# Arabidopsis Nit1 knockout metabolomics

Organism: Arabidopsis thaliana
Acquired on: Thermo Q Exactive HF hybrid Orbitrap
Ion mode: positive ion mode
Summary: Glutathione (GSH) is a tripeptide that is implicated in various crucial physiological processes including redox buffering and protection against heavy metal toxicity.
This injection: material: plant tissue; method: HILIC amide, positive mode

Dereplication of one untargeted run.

spec = Spectrum(spectrum="F1", rtSec=197, pepmass=184.0972, z="1+", ce=30, peak_mz=[55.018, 57.070, 67.054, 69.070, 73.029, 85.065, 86.097, 95.049, 96.081, 112.076, 113.060, 124.076, 130.087, 131.070, 139.123, 142.087, 148.039, 156.102, 166.050, 166.086, 184.097], y=[2, 4, 4, 3, 3, 4, 7, 16, 3, 2, 10, 78, 2, 4, 12, 24, 3, 2, 15, 14, 100], assignment=["", "C4H9+", "C5H7+", "", "", "C5H9O+", "C5H12N+", "C6H7O+", "", "", "C6H9O2+", "C7H10NO+", "", "C6H11O3+", "", "C7H12NO2+", "", "", "", "C9H12NO2+", "C9H14NO3+ (precursor)"])
Result: The ion is C9H14NO3+. Estimated probability 1.00.

spec = Spectrum(spectrum="F2", rtSec=214, pepmass=420.2236, z="1+", ce=30, peak_mz=[59.061, 85.029, 95.086, 97.029, 99.044, 107.086, 109.065, 112.076, 121.101, 123.081, 125.096, 127.039, 135.081, 135.117, 137.096, 140.070, 145.102, 149.096, 159.117, 163.112, 167.107, 177.092, 177.128, 179.107, 181.123, 205.123, 223.133, 241.144], y=[19, 51, 16, 16, 18, 26, 33, 22, 29, 43, 16, 15, 16, 15, 19, 16, 26, 18, 15, 100, 33, 16, 20, 16, 21, 50, 59, 28], assignment=["", "C4H5O2+", "C7H11+", "C5H5O2+", "C5H7O2+", "C8H11+", "C7H9O+", "", "C9H13+", "C8H11O+", "C8H13O+", "C6H7O3+", "C9H11O+", "C10H15+", "C9H13O+", "", "C11H13+", "C10H13O+", "C12H15+", "C11H15O+", "C10H15O2+", "C11H13O2+", "C12H17O+", "C11H15O2+", "C11H17O2+", "C13H17O2+", "C13H19O3+", "C13H21O4+"])
Result: The ion is C19H34NO9+. Estimated probability 1.00.

spec = Spectrum(spectrum="F3", rtSec=238, pepmass=209.1023, z="1+", ce=30, peak_mz=[61.029, 69.034, 73.028, 83.049, 83.086, 85.029, 91.039, 95.049, 97.029, 99.044, 107.086, 109.029, 109.065, 109.101, 121.065, 121.101, 125.096, 127.039, 131.086, 133.101, 145.050, 149.060, 149.096, 151.112, 153.091, 163.112, 167.143, 191.143], y=[10, 12, 5, 7, 5, 100, 10, 12, 17, 10, 7, 8, 9, 5, 7, 7, 5, 26, 5, 6, 29, 9, 7, 9, 14, 7, 12, 16], assignment=["C2H5O2+", "C4H5O+", "C3H5O2+", "C5H7O+", "C6H11+", "C4H5O2+", "C3H7O3+", "C6H7O+", "C5H5O2+", "C5H7O2+", "", "C6H5O2+", "C7H9O+", "", "", "", "", "C6H7O3+", "", "", "C6H9O4+", "", "", "", "", "", "", ""])
Result: C8H17O6+; most likely C8H16O6 as [M+H]+. No structure assigned. Estimated probability 0.98.
Chance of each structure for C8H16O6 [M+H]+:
Eleutheroside C, CCOC1OC(CO)C(O)C(O)C1O 0.43
not listed 0.57

spec = Spectrum(spectrum="F4", rtSec=242, pepmass=150.0763, z="1+", ce=30, peak_mz=[56.050, 61.029, 62.060, 70.029, 72.045, 86.060, 88.039, 104.053, 114.055, 122.060, 132.066, 133.050, 150.076], y=[2, 10, 100, 4, 17, 3, 4, 3, 5, 2, 82, 2, 55], assignment=["", "C2H5O2+", "C2H8NO+", "", "C3H6NO+", "", "C3H6NO2+", "", "C5H8NO2+", "", "C5H10NO3+", "", "C5H12NO4+ (precursor)"])
Result: C5H12NO4+; most likely C5H11NO4 as [M+H]+. No structure assigned. Estimated probability 1.00.
Chance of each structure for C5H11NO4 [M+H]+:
2-aminoethyl 2,3-dihydroxypropanoate, NCCOC(=O)C(O)CO 0.29
2,3-dihydroxy-N-(2-hydroxyethyl)propanamide, O=C(NCCO)C(O)CO (in silico) 0.08
not listed 0.63

spec = Spectrum(spectrum="F5", rtSec=244, pepmass=83.0493, z="1+", ce=30, peak_mz=[53.039, 55.018, 55.055, 83.049], y=[6, 4, 95, 100], assignment=["C4H5+", "C3H3O+", "C4H7+", "C5H7O+ (precursor)"])
Result: The ion is C5H7O+. Estimated probability 1.00.

spec = Spectrum(spectrum="F6", rtSec=247, pepmass=194.0485, z="1+", ce=30, peak_mz=[56.050, 85.052, 87.027, 98.060, 106.074, 112.076, 130.032, 133.065, 134.068, 152.057, 161.060, 162.063, 166.054, 194.048], y=[1, 20, 2, 3, 1, 9, 8, 1, 3, 3, 1, 6, 1, 100], assignment=["C3H6N+", "", "C4H7S+", "C5H8NO+", "", "C6H10NO+", "C5H8NOS+", "", "", "", "", "", "C5H12NO3S+", "C6H12NO4S+ (precursor)"])
Result: Tentative composition C6H12NO4S+. Possibly formed in the source. Estimated probability 0.66.

spec = Spectrum(spectrum="F7", rtSec=257, pepmass=319.1292, z="1+", ce=30, peak_mz=[85.029, 86.032, 121.065, 122.068, 127.039, 145.049, 168.066, 214.250, 228.102, 230.117, 231.113, 245.129, 246.112, 255.114, 256.097, 259.108, 273.124, 291.134, 301.119, 319.129], y=[2, 1, 1, 2, 1, 1, 1, 1, 1, 1, 3, 2, 1, 2, 1, 7, 21, 6, 25, 100], assignment=["C4H5O2+", "", "C8H9O+", "", "", "C6H9O4+", "", "", "", "", "C13H15N2O2+", "C14H17N2O2+", "", "C15H15N2O2+", "C15H14NO3+", "C14H15N2O3+", "C15H17N2O3+", "C15H19N2O4+", "C16H17N2O4+", "C16H19N2O5+ (precursor)"])
Result: C16H19N2O5+; most likely C16H18N2O5 as [M+H]+. No structure assigned. Estimated probability 0.76.

spec = Spectrum(spectrum="F8", rtSec=271, pepmass=325.1862, z="1+", ce=30, peak_mz=[55.055, 83.086, 85.028, 101.096, 145.122, 163.133], y=[19, 100, 6, 18, 44, 14], assignment=["C4H7+", "C6H11+", "C4H5O2+", "C6H13O+", "C8H17O2+", "C8H19O3+"])
Result: C14H29O8+; most likely C14H28O8 as [M+H]+. No structure assigned. Estimated probability 0.90.

spec = Spectrum(spectrum="F9", rtSec=286, pepmass=378.1765, z="1+", ce=30, peak_mz=[70.065, 109.029, 112.076, 117.085, 140.071, 158.081, 163.075, 181.086, 266.102, 284.113, 302.124], y=[28, 6, 100, 7, 81, 19, 2, 3, 5, 17, 5], assignment=["C4H8N+", "C6H5O2+", "C6H10NO+", "", "C7H10NO2+", "C7H12NO3+", "", "", "C13H16NO5+", "C13H18NO6+", "C13H20NO7+"])
Result: The ion is C16H28NO9+. Estimated probability 0.97.

spec = Spectrum(spectrum="F10", rtSec=290, pepmass=283.1392, z="1+", ce=30, peak_mz=[59.050, 89.060, 103.075, 121.086, 137.064], y=[69, 33, 23, 100, 3], assignment=["C3H7O+", "C4H9O2+", "C5H11O2+", "C5H13O3+", ""])
Result: C11H23O8+; most likely C11H22O8 as [M+H]+. No structure assigned. Estimated probability 0.99.

spec = Spectrum(spectrum="F11", rtSec=290, pepmass=600.2297, z="1+", ce=30, peak_mz=[93.033, 149.060, 153.055, 153.091, 155.070, 167.071, 173.060, 177.055, 179.070, 180.078, 181.086, 191.071, 192.079, 193.050, 193.086, 195.065, 201.055, 204.042, 209.081, 210.089, 219.065, 231.065, 249.076, 353.103, 355.118, 367.117, 373.129, 385.129], y=[4, 13, 15, 4, 5, 46, 5, 31, 11, 8, 13, 40, 31, 6, 5, 27, 46, 7, 77, 5, 100, 12, 37, 12, 21, 5, 23, 23], assignment=["", "C9H9O2+", "C8H9O3+", "C9H13O2+", "C8H11O3+", "C9H11O3+", "C11H9O2+", "C10H9O3+", "C10H11O3+", "", "C10H13O3+", "C11H11O3+", "C11H12O3+•", "C10H9O4+", "C11H13O3+", "C10H11O4+", "C12H9O3+", "", "C11H13O4+", "", "C12H11O4+", "C13H11O4+", "C13H13O5+", "", "", "", "C20H21O7+", ""])
Result: C27H38NO14+; most likely C27H34O14 as [M+NH4]+. No structure assigned. Estimated probability 1.00.

spec = Spectrum(spectrum="F12", rtSec=293, pepmass=325.1862, z="1+", ce=30, peak_mz=[55.055, 83.086, 85.029, 101.096, 145.123, 163.133], y=[18, 100, 4, 7, 59, 17], assignment=["C4H7+", "C6H11+", "", "C6H13O+", "C8H17O2+", "C8H19O3+"])
Result: C14H29O8+; most likely C14H28O8 as [M+H]+. No structure assigned. Estimated probability 0.90.

spec = Spectrum(spectrum="F13", rtSec=307, pepmass=639.2617, z="1+", ce=30, peak_mz=[70.065, 112.076, 116.071, 140.071, 158.081, 302.123, 320.134], y=[8, 32, 3, 10, 100, 3, 3], assignment=["C4H8N+", "C6H10NO+", "", "C7H10NO2+", "C7H12NO3+", "", ""])
Result: C26H43N2O16+; most likely C13H21NO8 as [2M+H]+. No structure assigned. Class: Carboxylic acids and derivatives. Another ion of the same compound would help confirm this. Estimated probability 0.91.

spec = Spectrum(spectrum="F14", rtSec=312, pepmass=297.1548, z="1+", ce=30, peak_mz=[59.049, 117.091, 135.102], y=[100, 23, 18], assignment=["C3H7O+", "C6H13O2+", "C6H15O3+"])
Result: C12H25O8+; most likely C12H24O8 as [M+H]+. No structure assigned. Class: Organooxygen compounds. Estimated probability 0.98.

spec = Spectrum(spectrum="F15", rtSec=323, pepmass=232.1295, z="1+", ce=30, peak_mz=[60.045, 62.060, 83.060, 84.045, 101.071, 126.055, 129.066, 130.050, 143.082, 155.082, 159.030, 171.077, 173.092, 197.093, 213.806, 214.120], y=[9, 12, 3, 100, 3, 4, 6, 3, 47, 6, 3, 75, 14, 10, 2, 10], assignment=["C2H6NO+", "C2H8NO+", "", "C4H6NO+", "", "", "C5H9N2O2+", "", "C6H11N2O2+", "C7H11N2O2+", "", "C7H11N2O3+", "C7H13N2O3+", "C9H13N2O3+", "", ""])
Result: C9H18N3O4+; most likely C9H17N3O4 as [M+H]+. No structure assigned. Class: Carboxylic acids and derivatives. Estimated probability 0.99.

spec = Spectrum(spectrum="F16", rtSec=333, pepmass=310.1323, z="1+", ce=30, peak_mz=[81.070, 85.029, 88.076, 127.039, 145.050, 146.027, 148.079], y=[5, 15, 14, 4, 5, 12, 100], assignment=["C6H9+", "C4H5O2+", "C4H10NO+", "", "C6H9O4+", "C5H8NO2S+", "C6H14NOS+"])
Result: Ion C12H24NO6S+; neutral C12H23NO6S, RDBE 2; structure open.

spec = Spectrum(spectrum="F17", rtSec=334, pepmass=382.1713, z="1+", ce=30, peak_mz=[85.029, 88.076, 127.039, 145.050], y=[3, 100, 4, 3], assignment=["", "C4H10NO+", "", ""])
Result: Tentative composition C15H28NO10+. Estimated probability 0.78.

spec = Spectrum(spectrum="F18", rtSec=338, pepmass=491.1666, z="1+", ce=30, peak_mz=[207.138, 208.141, 287.139, 297.124, 299.139, 315.134, 316.142, 431.145, 491.166], y=[2, 3, 7, 1, 3, 19, 59, 4, 100], assignment=["", "", "C16H19N2O3+", "", "C17H19N2O3+", "C17H19N2O4+", "C17H20N2O4+•", "C21H23N2O8+", "C23H27N2O10+ (precursor)"])
Result: Level 4: C23H26N2O10 | [M+H]+.

spec = Spectrum(spectrum="F19", rtSec=342, pepmass=208.0641, z="1+", ce=30, peak_mz=[55.055, 56.050, 58.995, 61.011, 65.006, 70.065, 75.026, 80.050, 81.034, 82.065, 83.049, 87.026, 98.060, 99.026, 100.076, 101.042, 108.045, 119.049, 120.053, 126.055, 129.037, 144.066, 146.063, 147.044, 148.048, 175.039, 176.042, 208.068], y=[52, 6, 7, 55, 24, 7, 21, 36, 10, 100, 6, 46, 27, 8, 83, 29, 10, 8, 22, 50, 10, 99, 25, 6, 29, 7, 64, 40], assignment=["C4H7+", "C3H6N+", "C2H3S+", "C2H5S+", "CH5OS+", "C4H8N+", "C3H7S+", "C5H6N+", "C5H5O+", "C5H8N+", "C5H7O+", "C4H7S+", "C5H8NO+", "C5H7S+", "C5H10NO+", "C5H9S+", "C6H6NO+", "", "", "C6H8NO2+", "C6H9OS+", "C6H10NO3+", "C6H12NOS+", "", "", "", "", ""])
Result: C7H14NO4S+; most likely C7H13NO4S as [M+H]+. No structure assigned. Estimated probability 0.75.

spec = Spectrum(spectrum="F20", rtSec=352, pepmass=422.2027, z="1+", ce=30, peak_mz=[69.070, 85.029, 87.008, 97.029, 99.044, 105.018, 105.070, 109.029, 111.117, 112.076, 119.086, 127.039, 133.101, 137.097, 139.112, 140.071, 145.049, 151.076, 157.122, 159.030, 161.096, 163.112, 166.073, 179.107, 189.091, 207.102, 225.113, 231.050], y=[14, 48, 13, 17, 12, 41, 15, 15, 39, 16, 12, 47, 48, 11, 71, 13, 22, 54, 100, 12, 33, 85, 12, 84, 54, 73, 14, 16], assignment=["C5H9+", "C4H5O2+", "C3H3O3+", "C5H5O2+", "C5H7O2+", "C3H5O4+", "C8H9+", "C6H5O2+", "C8H15+", "", "C9H11+", "C6H7O3+", "C10H13+", "C9H13O+", "C9H15O+", "", "C6H9O4+", "C9H11O2+", "C9H17O2+", "C6H7O5+", "C11H13O+", "C11H15O+", "", "C11H15O2+", "C12H13O2+", "C12H15O3+", "C12H17O4+", "C9H11O7+"])
Result: Tentative composition C18H32NO10+. Estimated probability 0.88.
